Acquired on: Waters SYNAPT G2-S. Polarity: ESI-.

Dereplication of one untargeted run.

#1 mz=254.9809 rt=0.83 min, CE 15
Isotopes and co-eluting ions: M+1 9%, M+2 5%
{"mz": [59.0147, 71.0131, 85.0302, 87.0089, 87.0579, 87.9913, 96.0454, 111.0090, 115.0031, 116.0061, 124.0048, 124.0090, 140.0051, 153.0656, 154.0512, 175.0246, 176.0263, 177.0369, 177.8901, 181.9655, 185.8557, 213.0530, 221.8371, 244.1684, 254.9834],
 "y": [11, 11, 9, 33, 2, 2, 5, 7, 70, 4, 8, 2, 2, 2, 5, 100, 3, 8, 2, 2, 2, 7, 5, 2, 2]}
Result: Likely formula C6H8O9S ([M-H]-, ion C6H7O9S-).
Assigned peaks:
  m/z 59.0147 C2H3O2-
  m/z 71.0131 C3H3O2-
  m/z 85.0302 C4H5O2-
  m/z 87.0089 C3H3O3-
  m/z 111.0090 C5H3O3-
  m/z 115.0031 C4H3O4-
  m/z 175.0246 C6H7O6- loss of SO3
  m/z 254.9834 precursor
Ranked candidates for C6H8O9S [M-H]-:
  ascorbic acid 2-sulfate, O=C1OC(C(O)CO)C(O)=C1OS(=O)(=O)O 16%
  Ascorbic acid 3-sulfate, O=C1OC(C(O)CO)C(OS(=O)(=O)O)=C1O 13%
  none of these 71%

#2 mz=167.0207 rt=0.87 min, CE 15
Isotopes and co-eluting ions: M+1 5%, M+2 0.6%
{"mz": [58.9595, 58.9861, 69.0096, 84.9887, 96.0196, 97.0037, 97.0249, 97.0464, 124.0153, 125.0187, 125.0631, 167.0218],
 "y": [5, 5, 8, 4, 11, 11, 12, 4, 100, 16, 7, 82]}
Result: C5H4N4O3, seen as [M-H]-; assigned to Uric acid, O=c1[nH]c(=O)c2[nH]c(O)nc2[nH]1. Likely class: Imidazopyrimidines.
Assigned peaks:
  m/z 69.0096 C2HN2O- loss of C3H2N2O2
  m/z 96.0196 C3H2N3O- loss of C2HNO2
  m/z 97.0037 C3HN2O2- loss of C2H2N2O
  m/z 124.0153 C4H2N3O2- loss of HNCO
  m/z 167.0218 precursor
Ranked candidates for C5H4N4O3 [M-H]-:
  Uric acid, O=c1[nH]c(=O)c2[nH]c(O)nc2[nH]1 92%
  none of these 8%

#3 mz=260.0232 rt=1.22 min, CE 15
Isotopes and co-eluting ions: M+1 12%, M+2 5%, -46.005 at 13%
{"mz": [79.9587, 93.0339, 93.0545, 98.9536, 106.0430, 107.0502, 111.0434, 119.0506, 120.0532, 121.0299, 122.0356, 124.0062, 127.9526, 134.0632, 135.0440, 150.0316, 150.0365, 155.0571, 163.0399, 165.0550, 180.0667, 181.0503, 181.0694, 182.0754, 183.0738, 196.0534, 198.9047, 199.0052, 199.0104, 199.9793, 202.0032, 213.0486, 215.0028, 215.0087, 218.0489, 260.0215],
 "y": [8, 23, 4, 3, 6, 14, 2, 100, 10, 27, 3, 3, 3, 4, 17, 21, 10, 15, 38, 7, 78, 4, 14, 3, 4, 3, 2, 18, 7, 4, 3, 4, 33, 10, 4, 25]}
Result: The ion is C9H10NO6S-. Likely class: Carboxylic acids and derivatives.
Assigned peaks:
  m/z 93.0339 C6H5O-
  m/z 107.0502 C7H7O-
  m/z 119.0506 C8H7O-
  m/z 121.0299 C7H5O2-
  m/z 135.0440 C8H7O2-
  m/z 163.0399 C9H7O3- loss of H3NO3S
  m/z 165.0550 C9H9O3- loss of HNO3S
  m/z 180.0667 C9H10NO3- loss of SO3
  m/z 215.0028 C8H7O5S- loss of CH3NO
  m/z 260.0215 precursor

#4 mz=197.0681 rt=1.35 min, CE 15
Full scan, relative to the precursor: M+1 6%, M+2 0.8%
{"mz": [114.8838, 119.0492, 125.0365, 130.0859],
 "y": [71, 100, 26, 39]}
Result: The ion is C7H9N4O3-. May be an in-source fragment.
Assigned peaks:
  m/z 125.0365 C5H5N2O2- loss of C2H4N2O

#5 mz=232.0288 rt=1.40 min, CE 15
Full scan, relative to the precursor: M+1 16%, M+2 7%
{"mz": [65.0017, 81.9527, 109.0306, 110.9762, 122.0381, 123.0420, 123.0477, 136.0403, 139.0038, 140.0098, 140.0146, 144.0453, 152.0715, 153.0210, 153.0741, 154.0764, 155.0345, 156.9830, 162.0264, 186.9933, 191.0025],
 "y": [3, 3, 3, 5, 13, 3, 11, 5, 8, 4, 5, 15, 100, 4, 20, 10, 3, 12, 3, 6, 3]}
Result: Likely formula C8H11NO5S ([M-H]-, ion C8H10NO5S-). Likely class: Organic sulfuric acids and derivatives.
Assigned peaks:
  m/z 110.9762 CH3O4S-
  m/z 136.0403 C7H6NO2- loss of CH4O3S
  m/z 152.0715 C8H10NO2- loss of SO3
Ranked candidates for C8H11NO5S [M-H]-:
  dopamine 3-O-sulfate, NCCc1ccc(O)c(OS(=O)(=O)O)c1 10%
  dopamine 4-O-sulfate, NCCc1ccc(OS(=O)(=O)O)c(O)c1 9%
  none of these 81%

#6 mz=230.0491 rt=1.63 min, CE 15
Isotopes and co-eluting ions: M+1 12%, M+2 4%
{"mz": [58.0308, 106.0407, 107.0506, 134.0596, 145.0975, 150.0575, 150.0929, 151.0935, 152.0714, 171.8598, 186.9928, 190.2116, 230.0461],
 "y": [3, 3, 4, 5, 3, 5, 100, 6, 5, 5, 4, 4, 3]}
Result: Likely formula C9H13NO4S ([M-H]-, ion C9H12NO4S-). Likely class: Organic sulfuric acids and derivatives.
Assigned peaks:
  m/z 150.0575 C8H8NO2- loss of CH4O2S
  m/z 150.0929 C9H12NO- loss of SO3
  m/z 152.0714 C8H10NO2- loss of CH2O2S
Ranked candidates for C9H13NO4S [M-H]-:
  CN(C)Cc1cccc(OS(=O)(=O)O)c1 (in silico) 13%
  none of these 87%

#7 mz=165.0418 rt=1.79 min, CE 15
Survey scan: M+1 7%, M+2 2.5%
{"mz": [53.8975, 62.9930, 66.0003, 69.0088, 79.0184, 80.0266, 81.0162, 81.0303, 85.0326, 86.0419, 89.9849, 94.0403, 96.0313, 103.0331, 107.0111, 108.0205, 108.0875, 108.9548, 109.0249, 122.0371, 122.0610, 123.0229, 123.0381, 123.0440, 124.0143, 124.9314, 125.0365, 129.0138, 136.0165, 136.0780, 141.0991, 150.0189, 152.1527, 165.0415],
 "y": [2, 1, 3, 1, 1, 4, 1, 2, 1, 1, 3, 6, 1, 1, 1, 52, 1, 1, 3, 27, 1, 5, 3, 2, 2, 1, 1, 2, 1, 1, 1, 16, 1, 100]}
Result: Likely formula C6H6N4O2 ([M-H]-, ion C6H5N4O2-).
Assigned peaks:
  m/z 94.0403 C4H4N3- loss of C2HNO2
  m/z 108.0205 C4H2N3O- loss of C2H3NO
  m/z 122.0371 C5H4N3O- loss of HNCO
  m/z 165.0415 precursor
Ranked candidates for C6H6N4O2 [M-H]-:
  1-Methylxanthine, Cn1c(=O)[nH]c2nc[nH]c2c1=O 27%
  3-imino-5-methylpyrrolo[3,4-c]pyrazole-4,6-diol, Cn1c(O)c2c(c1O)C(=N)N=N2 11%
  1-methyl-7,9-dihydropurine-6,8-dione, Cn1cnc2[nH]c(=O)[nH]c2c1=O 6%
  3-methyl-7,9-dihydropurine-6,8-dione, Cn1cnc(=O)c2[nH]c(=O)[nH]c21 5%
  3-Methylxanthine, Cn1c(=O)[nH]c(=O)c2[nH]cnc21 5%
  none of these 46%

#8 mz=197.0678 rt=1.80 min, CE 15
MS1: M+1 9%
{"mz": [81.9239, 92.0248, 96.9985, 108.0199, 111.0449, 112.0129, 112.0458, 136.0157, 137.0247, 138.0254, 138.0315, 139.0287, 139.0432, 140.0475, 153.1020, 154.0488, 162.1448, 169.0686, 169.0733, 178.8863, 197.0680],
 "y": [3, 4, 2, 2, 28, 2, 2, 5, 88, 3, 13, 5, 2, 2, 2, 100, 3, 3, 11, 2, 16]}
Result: The ion is C7H9N4O3-. Likely class: Diazines.
Assigned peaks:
  m/z 138.0315 C5H4N3O2- loss of C2H5NO
  m/z 169.0733 C6H9N4O2- loss of CO
  m/z 197.0680 precursor

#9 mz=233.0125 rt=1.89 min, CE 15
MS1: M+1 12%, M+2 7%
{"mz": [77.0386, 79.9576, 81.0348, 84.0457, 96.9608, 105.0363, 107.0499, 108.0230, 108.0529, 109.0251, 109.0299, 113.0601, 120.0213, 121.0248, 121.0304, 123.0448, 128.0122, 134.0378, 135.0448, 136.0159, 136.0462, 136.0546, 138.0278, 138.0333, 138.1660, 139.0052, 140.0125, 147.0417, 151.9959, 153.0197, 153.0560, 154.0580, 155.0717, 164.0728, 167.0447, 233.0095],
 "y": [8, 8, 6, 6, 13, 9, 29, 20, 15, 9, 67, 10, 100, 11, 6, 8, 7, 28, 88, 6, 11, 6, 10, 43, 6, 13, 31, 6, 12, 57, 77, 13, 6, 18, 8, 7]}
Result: Best ion formula, uncertain: C8H9O6S-.
Assigned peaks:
  m/z 77.0386 C6H5-
  m/z 81.0348 C5H5O-
  m/z 96.9608 HO4S-
  m/z 107.0499 C7H7O-
  m/z 109.0299 C6H5O2-
  m/z 113.0601 C6H9O2-
  m/z 121.0304 C7H5O2-
  m/z 123.0448 C7H7O2-
  m/z 135.0448 C8H7O2- loss of H2O4S
  m/z 153.0197 C7H5O4- loss of CH4O2S
  m/z 153.0560 C8H9O3- loss of SO3
Ranked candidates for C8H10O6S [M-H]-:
  Hydroxytyrosol 3'-sulfate, O=S(=O)(O)Oc1cc(CCO)ccc1O 14%
  vanillyl alcohol 4-sulfate, COc1cc(CO)ccc1OS(=O)(=O)O 9%
  2-(3,5-Dihydroxyphenyl)ethanol sulfate, O=S(=O)(O)Oc1cc(O)cc(CCO)c1 6%
  none of these 71%

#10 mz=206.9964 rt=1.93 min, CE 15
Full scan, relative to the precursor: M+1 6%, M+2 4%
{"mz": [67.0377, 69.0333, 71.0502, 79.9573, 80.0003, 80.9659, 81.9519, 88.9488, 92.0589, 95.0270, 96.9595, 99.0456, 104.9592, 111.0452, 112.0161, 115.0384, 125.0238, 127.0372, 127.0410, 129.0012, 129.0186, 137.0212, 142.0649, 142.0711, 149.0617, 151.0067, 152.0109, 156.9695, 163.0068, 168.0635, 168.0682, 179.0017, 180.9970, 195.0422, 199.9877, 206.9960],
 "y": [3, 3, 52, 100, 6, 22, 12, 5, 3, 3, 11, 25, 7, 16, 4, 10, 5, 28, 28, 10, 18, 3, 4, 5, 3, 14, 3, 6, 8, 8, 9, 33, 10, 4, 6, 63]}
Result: Likely formula C6H8O6S ([M-H]-, ion C6H7O6S-).
Assigned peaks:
  m/z 71.0502 C4H7O-
  m/z 80.9659 HO3S-
  m/z 96.9595 HO4S-
  m/z 99.0456 C5H7O2-
  m/z 111.0452 C6H7O2- loss of O4S
  m/z 125.0238 C6H5O3- loss of H2O3S
  m/z 127.0410 C6H7O3- loss of SO3
  m/z 129.0012 C5H5O2S- loss of CH2O4
  m/z 129.0186 C5H5O4- loss of CH2O2S
  m/z 151.0067 C4H7O4S- loss of C2O2
  m/z 163.0068 C5H7O4S- loss of CO2
  m/z 179.0017 C5H7O5S- loss of CO
  m/z 206.9960 precursor
Ranked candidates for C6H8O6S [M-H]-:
  furaneol sulfate, CC1=C(OS(=O)(=O)O)C(=O)C(C)O1 20%
  4.5-Dimethyl-3-hydroxy-2,5-dihydrofuran-2-one sulfate, CC1=C(OS(=O)(=O)O)C(=O)OC1C 8%
  none of these 72%

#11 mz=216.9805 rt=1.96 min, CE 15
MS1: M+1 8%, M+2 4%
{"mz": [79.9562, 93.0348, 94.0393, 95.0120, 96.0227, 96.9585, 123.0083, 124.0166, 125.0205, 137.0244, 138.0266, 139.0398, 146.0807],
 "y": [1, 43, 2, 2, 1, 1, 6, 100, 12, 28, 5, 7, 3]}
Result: Likely formula C7H6O6S ([M-H]-, ion C7H5O6S-). Likely class: Organic sulfuric acids and derivatives.
Assigned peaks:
  m/z 93.0348 C6H5O-
  m/z 137.0244 C7H5O3- loss of SO3

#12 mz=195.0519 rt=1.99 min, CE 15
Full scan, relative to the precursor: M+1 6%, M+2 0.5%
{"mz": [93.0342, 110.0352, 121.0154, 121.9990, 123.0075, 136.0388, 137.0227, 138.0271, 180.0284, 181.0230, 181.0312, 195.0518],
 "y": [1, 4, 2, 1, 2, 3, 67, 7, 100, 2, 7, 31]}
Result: The ion is C7H7N4O3-.

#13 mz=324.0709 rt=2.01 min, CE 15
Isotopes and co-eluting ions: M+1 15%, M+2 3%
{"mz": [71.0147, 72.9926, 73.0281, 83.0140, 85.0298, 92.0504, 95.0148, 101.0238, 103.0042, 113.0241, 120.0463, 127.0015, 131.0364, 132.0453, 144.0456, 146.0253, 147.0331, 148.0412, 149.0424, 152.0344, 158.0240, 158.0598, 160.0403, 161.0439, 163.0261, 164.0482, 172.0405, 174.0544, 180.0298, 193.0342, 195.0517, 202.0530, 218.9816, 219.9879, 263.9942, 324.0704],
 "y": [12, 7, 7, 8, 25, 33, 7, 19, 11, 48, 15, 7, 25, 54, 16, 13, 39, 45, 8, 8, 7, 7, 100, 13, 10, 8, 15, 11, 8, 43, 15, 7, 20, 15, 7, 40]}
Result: Likely formula C14H15NO8 ([M-H]-, ion C14H14NO8-).
Assigned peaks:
  m/z 71.0147 C3H3O2-
  m/z 72.9926 C2HO3-
  m/z 83.0140 C4H3O2-
  m/z 85.0298 C4H5O2-
  m/z 92.0504 C6H6N-
  m/z 95.0148 C5H3O2-
  m/z 101.0238 C4H5O3-
  m/z 103.0042 C3H3O4-
  m/z 113.0241 C5H5O3-
  m/z 120.0463 C7H6NO-
  m/z 131.0364 C5H7O4-
  m/z 132.0453 C8H6NO-
  m/z 144.0456 C9H6NO-
  m/z 148.0412 C8H6NO2-
  m/z 152.0344 C7H6NO3-
  m/z 160.0403 C9H6NO2-
  m/z 163.0261 C5H7O6-
  m/z 172.0405 C10H6NO2-
  m/z 180.0298 C8H6NO4-
  m/z 193.0342 C6H9O7-
  m/z 324.0704 precursor

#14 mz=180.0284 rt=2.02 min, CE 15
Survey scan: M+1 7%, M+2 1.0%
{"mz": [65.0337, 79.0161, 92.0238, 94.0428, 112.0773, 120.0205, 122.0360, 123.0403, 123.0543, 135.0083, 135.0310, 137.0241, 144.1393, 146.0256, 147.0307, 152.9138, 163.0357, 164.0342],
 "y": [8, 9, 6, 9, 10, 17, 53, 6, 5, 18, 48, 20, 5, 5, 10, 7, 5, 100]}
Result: No confident match or formula.

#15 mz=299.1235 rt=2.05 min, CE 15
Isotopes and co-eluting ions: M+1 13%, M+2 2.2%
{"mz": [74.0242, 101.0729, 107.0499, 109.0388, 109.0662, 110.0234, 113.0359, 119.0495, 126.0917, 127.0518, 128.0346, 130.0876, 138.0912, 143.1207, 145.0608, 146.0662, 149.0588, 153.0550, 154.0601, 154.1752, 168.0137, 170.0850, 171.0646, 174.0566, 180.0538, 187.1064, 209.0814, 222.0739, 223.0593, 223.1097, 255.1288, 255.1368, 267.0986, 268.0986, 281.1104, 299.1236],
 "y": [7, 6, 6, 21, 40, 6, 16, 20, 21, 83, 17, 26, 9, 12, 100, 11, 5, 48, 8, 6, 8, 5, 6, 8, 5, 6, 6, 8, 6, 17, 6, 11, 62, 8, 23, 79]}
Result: The ion is C13H19N2O6-. Likely class: Carboxylic acids and derivatives.
Assigned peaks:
  m/z 74.0242 C2H4NO2-
  m/z 101.0729 C4H9N2O-
  m/z 107.0499 C7H7O-
  m/z 109.0662 C7H9O-
  m/z 113.0359 C4H5N2O2-
  m/z 119.0495 C8H7O-
  m/z 126.0917 C7H12NO-
  m/z 127.0518 C5H7N2O2-
  m/z 128.0346 C5H6NO3-
  m/z 130.0876 C6H12NO2-
  m/z 138.0912 C8H12NO-
  m/z 145.0608 C5H9N2O3-
  m/z 153.0550 C8H9O3-
  m/z 174.0566 C10H8NO2-
  m/z 209.0814 C11H13O4- loss of C2H6N2O2
  m/z 223.1097 C11H15N2O3- loss of C2H4O3
  m/z 255.1368 C12H19N2O4- loss of CO2
  m/z 267.0986 C12H15N2O5- loss of CH4O
  m/z 299.1236 precursor

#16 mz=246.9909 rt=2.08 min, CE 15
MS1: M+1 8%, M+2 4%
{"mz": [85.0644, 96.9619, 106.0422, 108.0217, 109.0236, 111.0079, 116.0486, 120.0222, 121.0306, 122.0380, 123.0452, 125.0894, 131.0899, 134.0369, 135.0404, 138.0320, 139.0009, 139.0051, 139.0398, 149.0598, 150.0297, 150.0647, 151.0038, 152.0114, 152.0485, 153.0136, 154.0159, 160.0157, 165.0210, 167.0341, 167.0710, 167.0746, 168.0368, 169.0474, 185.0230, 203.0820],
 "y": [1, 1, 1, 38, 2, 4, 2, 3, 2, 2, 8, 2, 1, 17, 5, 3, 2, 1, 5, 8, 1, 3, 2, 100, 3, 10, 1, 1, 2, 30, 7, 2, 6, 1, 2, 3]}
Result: Likely formula C8H8O7S ([M-H]-, ion C8H7O7S-). Likely class: Benzene and substituted derivatives.
Assigned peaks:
  m/z 111.0079 C5H3O3-
  m/z 123.0452 C7H7O2-
  m/z 139.0398 C7H7O3-
  m/z 167.0341 C8H7O4- loss of SO3
Ranked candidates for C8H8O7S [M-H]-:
  vanillic acid sulfateacid lactone, COc1cc(C(=O)O)ccc1OS(=O)(=O)O 17%
  4-methoxy-3-(sulfooxy)benzoic acid, COc1ccc(C(=O)O)cc1OS(=O)(=O)O 5%
  none of these 78%

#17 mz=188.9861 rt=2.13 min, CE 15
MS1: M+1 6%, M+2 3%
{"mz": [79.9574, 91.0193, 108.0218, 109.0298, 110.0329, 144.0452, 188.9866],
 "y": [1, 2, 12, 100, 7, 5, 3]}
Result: Likely formula C6H6O5S ([M-H]-, ion C6H5O5S-).
Assigned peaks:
  m/z 109.0298 C6H5O2- loss of SO3
  m/z 188.9866 precursor
Ranked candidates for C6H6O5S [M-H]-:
  Quinol sulfate, O=S(=O)(O)Oc1ccc(O)cc1 19%
  Dobesilic acid, O=S(=O)(O)c1cc(O)ccc1O 9%
  resorcinol sulfate, O=S(=O)(O)Oc1cccc(O)c1 6%
  none of these 66%

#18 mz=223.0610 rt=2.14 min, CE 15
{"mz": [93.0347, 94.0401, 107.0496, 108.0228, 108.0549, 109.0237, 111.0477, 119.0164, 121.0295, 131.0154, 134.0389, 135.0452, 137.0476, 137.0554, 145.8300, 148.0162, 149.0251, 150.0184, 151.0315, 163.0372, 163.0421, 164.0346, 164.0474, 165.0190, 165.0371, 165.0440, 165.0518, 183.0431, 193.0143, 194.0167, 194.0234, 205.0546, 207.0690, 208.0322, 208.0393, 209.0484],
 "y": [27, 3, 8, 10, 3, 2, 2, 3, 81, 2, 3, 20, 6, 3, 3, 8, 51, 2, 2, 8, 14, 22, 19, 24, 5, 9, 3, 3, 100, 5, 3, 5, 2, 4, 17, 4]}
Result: The ion is C11H11O5-.
Assigned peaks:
  m/z 93.0347 C6H5O-
  m/z 107.0496 C7H7O-
  m/z 121.0295 C7H5O2-
  m/z 135.0452 C8H7O2- loss of C3H4O3
  m/z 149.0251 C8H5O3- loss of C3H6O2
  m/z 165.0190 C8H5O4- loss of C3H6O
  m/z 193.0143 C9H5O5- loss of C2H6
